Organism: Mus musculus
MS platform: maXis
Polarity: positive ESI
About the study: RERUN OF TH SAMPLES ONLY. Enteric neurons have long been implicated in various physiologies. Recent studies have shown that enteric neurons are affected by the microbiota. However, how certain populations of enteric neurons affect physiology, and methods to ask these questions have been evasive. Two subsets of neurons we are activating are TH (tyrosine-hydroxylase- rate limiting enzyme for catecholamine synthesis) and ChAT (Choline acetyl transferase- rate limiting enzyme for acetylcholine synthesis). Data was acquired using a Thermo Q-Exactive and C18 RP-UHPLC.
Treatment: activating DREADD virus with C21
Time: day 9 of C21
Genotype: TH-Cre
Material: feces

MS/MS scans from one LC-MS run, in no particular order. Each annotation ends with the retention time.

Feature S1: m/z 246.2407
70.0662 93;
84.9601 30;
88.0774 97;
106.0881 79;
124.0872 62;
131.0017 26;
173.1197 26;
228.2356 201 (C14H30NO+ (loss of H2O));
229.2384 53;
246.2439 999 (C14H32NO2+ precursor)
Feature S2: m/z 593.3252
180.1028 437 (C10H14NO2+);
301.1561 999 (C17H21N2O3+);
302.1599 250;
303.1689 51 (C12H23N4O5+);
591.4033 29
Feature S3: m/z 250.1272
84.0824 540 (C5H10N+);
119.0208 367;
129.0045 483;
136.0652 396;
137.0478 429 (C7H7NO2+•);
142.0885 431 (C7H12NO2+);
143.0200 624;
147.0165 447;
150.0945 326;
168.1032 679 (C9H14NO2+ (loss of CH6O4));
186.1139 999 (C9H16NO3+ (loss of CH2O2 + H2O));
196.0988 517 (C10H14NO3+ (loss of 3 H2O));
214.1088 724 (C10H16NO4+ (loss of 2 H2O));
232.1195 964 (C10H18NO5+ (loss of H2O))
Feature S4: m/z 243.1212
79.0557 60 (C6H7+);
91.0572 232;
105.0713 92 (C8H9+);
109.1040 100;
110.0712 79;
117.0739 149;
119.0872 999 (C9H11+);
133.1023 207 (C10H13+);
137.0971 559 (C9H13O+);
161.0979 233 (C11H13O+ (loss of CH6O4));
165.0925 69 (C10H13O2+ (loss of C2H6O3));
166.0926 57;
176.9824 77;
179.1072 162 (C11H15O2+ (loss of CH2O2 + H2O))
Feature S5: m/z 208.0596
84.9613 38;
92.0520 25;
116.0506 136 (C8H6N+ (loss of C2H4O4));
117.0580 51;
131.0033 29;
134.0622 177 (C8H8NO+ (loss of C2H2O3));
135.0635 29;
144.0466 444 (C9H6NO+ (loss of CH2O2 + H2O));
148.0412 22;
158.9743 24;
162.0558 999 (C9H8NO2+ (loss of CH2O2));
163.0597 126
Feature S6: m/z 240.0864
84.0833 88;
94.0306 379 (C5H4NO+);
101.0615 86 (C5H9O2+);
110.0719 57;
112.0408 847 (C5H6NO2+);
113.0426 58;
121.0790 55;
122.0255 999 (C6H4NO2+);
123.0264 63;
126.0661 80;
140.0355 880 (C6H6NO3+);
141.0367 96;
150.0568 82 (C8H8NO2+ (loss of C3H6O3));
196.1027 53
Feature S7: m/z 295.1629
83.0510 59 (C5H7O+);
84.9619 27;
95.0623 63 (C5H7N2+);
101.0618 61 (C5H9O2+);
107.0620 21;
121.0778 20;
133.0772 144 (C8H9N2+);
136.0643 53;
140.9193 21;
162.0416 18;
177.1035 98 (C10H13N2O+);
195.1143 850 (C10H15N2O2+);
196.1160 76;
295.1666 999 (C15H23N2O4+ precursor)
Feature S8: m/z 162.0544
72.9389 37;
84.9607 35;
89.0406 271 (C7H5+ (loss of C2H3NO2));
116.0512 999 (C8H6N+ (loss of CH2O2));
117.0560 105;
118.0545 37;
126.0323 40;
144.0459 829 (C9H6NO+ (loss of H2O));
145.0499 103;
154.0419 36;
162.0569 905 (C9H8NO2+ precursor)
Feature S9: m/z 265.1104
81.0463 121 (C4H5N2+);
84.0832 175;
98.9771 447;
114.0927 81 (C6H12NO+);
116.9880 82;
122.0726 999 (C6H8N3+);
123.0772 127;
136.0639 89;
143.0196 95;
144.0499 469 (C6H10NOS+);
150.0571 87;
152.0591 87;
158.9986 95;
197.0574 123
Feature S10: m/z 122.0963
77.0405 45 (C6H5+ (loss of C2H7N));
79.0562 152;
80.0585 19;
81.0717 36 (C6H9+ (loss of C2H3N));
83.0633 7;
92.0515 16 (C6H6N+ (loss of C2H6));
94.0668 15 (C6H8N+ (loss of C2H4));
95.0507 24;
105.0458 39;
106.0668 253 (C7H8N+ (loss of CH4));
107.0742 217 (C7H9N+•);
108.0778 23;
120.0824 101;
122.0979 999 (C8H12N+ precursor)
Feature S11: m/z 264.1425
86.0978 59 (C5H12N+);
87.0334 102;
88.0403 51 (C3H6NO2+);
98.0978 78 (C6H12N+);
128.1087 122 (C7H14NO+);
131.0598 239;
135.0928 43;
165.1028 55;
182.1190 197 (C10H16NO2+ (loss of CH6O4));
200.1293 999 (C10H18NO3+ (loss of CH2O2 + H2O));
201.1331 81;
218.1406 47 (C10H20NO4+ (loss of CH2O2));
228.1250 167 (C11H18NO4+ (loss of 2 H2O));
246.1363 78 (C11H20NO5+ (loss of H2O))
Feature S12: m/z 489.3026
86.0966 139 (C5H12N+);
87.1001 59;
112.1162 52;
116.0730 116;
119.0883 52;
120.0817 260 (C8H10N+);
121.0869 53;
229.1555 211 (C11H21N2O3+);
232.1172 52;
233.1664 999 (C14H21N2O+);
234.1713 175;
261.1611 473 (C15H21N2O2+);
262.1636 150;
345.1797 56
Feature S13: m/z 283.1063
97.0668 53 (C6H9O+);
117.0723 77;
118.0668 255 (C8H8N+);
127.0563 53 (C10H7+);
143.0689 64;
144.0819 245 (C10H10N+);
146.0621 999 (C9H8NO+);
146.1000 63;
170.0632 103;
171.0642 53;
186.0941 195 (C12H12NO+ (loss of C4H3NO2));
188.0708 252;
262.9248 81;
281.1335 53
Feature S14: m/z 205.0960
84.9621 59;
91.0574 91;
115.0569 119;
117.0594 187 (C8H7N+•);
118.0669 999 (C8H8N+ (*c1c[nH]c2ccccc12));
130.0655 125 (C9H8N+ indolylmethyl (quinolinium));
132.0824 334 (C9H10N+ (*Cc1c[nH]c2ccccc12));
142.0691 172;
143.0726 232;
144.0842 313;
146.0612 912 (C9H8NO+ (loss of C2H5NO));
159.0920 125;
170.0616 177 (C11H8NO+ (loss of H2O + NH3));
188.0701 61
Feature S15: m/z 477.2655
84.0824 96 (C5H10N+);
107.0525 57;
110.0709 63;
116.0721 352 (C5H10NO2+);
120.0817 347 (C8H10N+);
121.0851 82;
159.0890 70 (C5H11N4O2+);
187.1456 999 (C9H19N2O2+);
188.1453 132 (C13H18N+);
215.1424 306 (C10H19N2O3+);
263.1433 256 (C14H19N2O3+);
307.1660 59 (C11H23N4O6+);
330.9175 57;
453.0389 62

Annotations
S1 (246.2407): Composition C14H32NO2+; not identified further. Class: Fatty Acyls. Retention 4.5 min.
S2 (593.3252): Composition C33H45N4O6+; not identified further. Class: Tetrapyrroles and derivatives. Retention 6.8 min.
S3 (250.1272): Likely formula C10H19NO6 ([M+H]+, ion C10H20NO6+). Retention 0.3 min.
Candidates for C10H19NO6 [M+H]+, with the chance of each: O=C(O)CCCCNCC(=O)C(O)C(O)CO (in silico) (0.06); O=C(O)CCCCNCC1(O)OCC(O)C1O (0.05); not listed (0.89)
S4 (243.1212): Likely formula C12H18O5 ([M+H]+, ion C12H19O5+). Retention 3.1 min.
S5 (208.0596): Likely formula C10H9NO4 ([M+H]+, ion C10H10NO4+). Class: Indoles and derivatives. Retention 1.7 min.
Candidates for C10H9NO4 [M+H]+, with the chance of each: 2-(7-hydroxy-2-oxo-1,3-dihydroindol-3-yl)acetic acid, O=C(O)CC1C(=O)Nc2c(O)cccc21 (0.14); 2-(6-hydroxy-2-oxo-1,3-dihydroindol-3-yl)acetic acid, O=C(O)CC1C(=O)Nc2cc(O)ccc21 (0.05); 2-(5-hydroxy-2-oxo-1,3-dihydroindol-3-yl)acetic acid, O=C(O)CC1C(=O)Nc2ccc(O)cc21 (in silico) (0.03); not listed (0.78)
S6 (240.0864): Likely formula C11H13NO5 ([M+H]+, ion C11H14NO5+). Retention 0.4 min.
S7 (295.1629): Composition C15H23N2O4+; not identified further. Retention 2.3 min.
S8 (162.0544): Likely formula C9H7NO2 ([M+H]+, ion C9H8NO2+). Class: Quinolines and derivatives. Retention 2.6 min.
S9 (265.1104): Composition C12H17N4OS+; not identified further. Class: Diazines. Retention 0.2 min.
S10 (122.0963): Likely formula C8H11N ([M+H]+, ion C8H12N+). Class: Pyridines and derivatives. Retention 12.2 min.
Candidates for C8H11N [M+H]+, with the chance of each: 2,4,6-Trimethylpyridine, Cc1cc(C)nc(C)c1 (0.38); 2,3,6-trimethylpyridine, Cc1ccc(C)c(C)n1 (0.04); not listed (0.58)
S11 (264.1425): Likely formula C11H21NO6 ([M+H]+, ion C11H22NO6+). Class: Carboxylic acids and derivatives. Retention 0.4 min.
Candidates for C11H21NO6 [M+H]+, with the chance of each: CC(C)CC(NCC(=O)C(O)C(O)CO)C(=O)O (0.19); CC(C)CC(NCC1(O)OCC(O)C1O)C(=O)O (in silico) (0.16); not listed (0.65)
S12 (489.3026): Likely formula C26H40N4O5 ([M+H]+, ion C26H41N4O5+). Class: Polypeptides. Retention 4.2 min.
S13 (283.1063): Composition C16H15N2O3+; not identified further. Retention 2.5 min.
Candidates for C16H15N2O3 [M]+, with the chance of each: O=C(O)C(Cc1c[nH]c2ccccc12)[n+]1cccc(O)c1 (in silico) (0.23); not listed (0.77)
S14 (205.0960): C11H12N2O2, seen as [M+H]+. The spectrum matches Tryptophan, NC(Cc1c[nH]c2ccccc12)C(=O)O (MSI level 2). A positional isomer or stereoisomer could give the same spectrum. Retention 0.9 min.
S15 (477.2655): Likely formula C24H36N4O6 ([M+H]+, ion C24H37N4O6+). Retention 3.4 min.
Candidates for C24H36N4O6 [M+H]+, with the chance of each: CCC(C)C(NC(=O)C(N)C(C)O)C(=O)NC(Cc1ccccc1)C(=O)N1CCCC1C(=O)O (in silico) (0.13); CC(C)CC(NC(=O)C(N)C(C)O)C(=O)NC(Cc1ccccc1)C(=O)N1CCCC1C(=O)O (in silico) (0.08); not listed (0.79)
